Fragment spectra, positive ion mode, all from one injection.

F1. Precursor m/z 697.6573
over 30%	360.3233 [C22H43NNaO+]
10 to 30%	361.3262	364.3587 [C24H46NO+]
Ion formula C44H86N2NaO2+; adduct and structure open. Another ion of the same compound would help confirm this. Elutes at 556 s.

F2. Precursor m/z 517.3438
over 30%	251.0475 [C12H12O4P+]	307.1089 [C16H20O4P+]	363.1716 [C20H28O4P+]
10 to 30%	308.1134	364.1763
up to 10%	181.0463	252.0487	365.1763	381.1899	407.2536	515.3557
C31H50O4P+; most likely C31H49O4P as [M+H]+. No structure assigned. Likely class: Organic phosphoric acids and derivatives. Elutes at 590 s.
Chance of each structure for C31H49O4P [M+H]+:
- CC(C)OP(=O)(Oc1ccc(C(C)(C)C)cc1C(C)(C)C)Oc1ccc(C(C)(C)C)cc1C(C)(C)C (in silico), p=0.14
- CCCOP(=O)(Oc1ccc(C(C)(C)C)cc1C(C)(C)C)Oc1ccc(C(C)(C)C)cc1C(C)(C)C (in silico), p=0.06
- other, p=0.80

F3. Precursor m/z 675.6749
over 30%	321.3149 [C22H41O+]	338.3412 [C22H44NO+]
10 to 30%	303.3043 [C22H39+]	322.3183	339.3452
up to 10%	184.1700	205.1952	212.2013	226.2155	240.2311 [C15H30NO+]	268.2641 [C17H34NO+]	282.2825	304.3088	337.2705	340.3526
Ion formula C44H87N2O2+; adduct and structure open. Likely class: Fatty Acyls. Elutes at 554 s.

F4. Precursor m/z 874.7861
over 30%	575.5056 [C37H67O4+]	577.5150	601.5166 [C39H69O4+]	813.5532
10 to 30%	313.2722 [C19H37O3+]	576.5060	578.5185	579.5290	602.5192	791.5862	814.5621	872.5350
up to 10%	239.2362 [C16H31O+]	263.2476	291.1280	354.1726	395.1905	478.9557	573.4346	593.3376	597.4854	603.5317 [C39H71O4+]	616.4028	782.5301	813.6363	815.5762	871.6691	872.6227
triacylglycerol; TG 52:3; C55H100O6; [M+NH4]+. Elutes at 589 s.

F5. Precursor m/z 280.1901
over 30%	224.1277 [C12H18NO3+ (loss of C4H8)]	280.1893 [C16H26NO3+ (precursor)]
10 to 30%	225.1324
up to 10%	194.0813	195.0884
C16H26NO3+; most likely C16H25NO3 as [M+H]+. No structure assigned. Elutes at 387 s.

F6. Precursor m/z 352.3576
over 30%	270.2799 [C17H36NO+ (loss of C6H10)]
10 to 30%	271.2834	352.3564 [C23H46NO+ (precursor)]
C23H46NO+; most likely C23H45NO as [M+H]+. No structure assigned. Elutes at 561 s.
Chance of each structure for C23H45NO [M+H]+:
- N-cyclohexylheptadecanamide, CCCCCCCCCCCCCCCCC(=O)NC1CCCCC1, p=0.25
- CCCCCCCCCCCCCCCC(=O)N(C)C1CCCCC1 (in silico), p=0.04
- other, p=0.71

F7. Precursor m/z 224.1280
over 30%	195.0892 [C10H13NO3+•]	224.1277 [C12H18NO3+ (precursor)]
10 to 30%	194.0817 [C10H12NO3+ (loss of C2H6)]
up to 10%	191.0016	196.1736
Ion formula C12H18NO3+; adduct and structure open. Elutes at 229 s.

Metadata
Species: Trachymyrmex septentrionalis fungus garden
Mass spectrometer: maXis
Material: fungus garden
Method: C18 reversed phase, ESI, maXis Q-TOF
Extract: dichloromethane/methanol
Project: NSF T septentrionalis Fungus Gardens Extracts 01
